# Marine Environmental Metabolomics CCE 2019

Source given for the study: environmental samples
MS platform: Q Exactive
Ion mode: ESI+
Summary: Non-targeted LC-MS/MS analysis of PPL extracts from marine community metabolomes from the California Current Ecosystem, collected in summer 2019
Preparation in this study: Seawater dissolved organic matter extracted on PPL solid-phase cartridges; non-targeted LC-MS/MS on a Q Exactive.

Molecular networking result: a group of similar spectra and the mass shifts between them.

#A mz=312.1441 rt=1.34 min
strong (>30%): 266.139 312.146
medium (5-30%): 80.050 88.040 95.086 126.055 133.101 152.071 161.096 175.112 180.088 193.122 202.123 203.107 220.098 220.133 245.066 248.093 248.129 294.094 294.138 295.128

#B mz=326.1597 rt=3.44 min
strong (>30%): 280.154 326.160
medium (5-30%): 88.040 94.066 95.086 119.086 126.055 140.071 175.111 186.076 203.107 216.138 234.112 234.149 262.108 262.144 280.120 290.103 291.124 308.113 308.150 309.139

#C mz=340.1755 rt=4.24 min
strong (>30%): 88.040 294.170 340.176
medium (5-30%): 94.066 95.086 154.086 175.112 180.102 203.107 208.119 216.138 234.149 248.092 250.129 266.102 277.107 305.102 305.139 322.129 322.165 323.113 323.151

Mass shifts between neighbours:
B = A +CH2 (14.016)
C = B +CH2 (14.016)

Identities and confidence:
A: Formula C15H21NO6, ion [M+H]+. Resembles 3-Pyrrolidineacetic acid, 2-carboxy-4-[(1Z,3E,5R)-5-carboxy-1-methyl-1,3-hexadien-1-yl]-, (2S,3S,4S)- (CC(=CC=CC(C)C(=O)O)C1CNC(C(=O)O)C1CC(=O)O) but not peak for peak; possibly an isomer.
B: Ion C16H24NO6+, likely [M+H]+ of C16H23NO6; structure open.
C: Ion C17H26NO6+, likely [M+H]+ of C17H25NO6; structure open. Likely class: Carboxylic acids and derivatives.
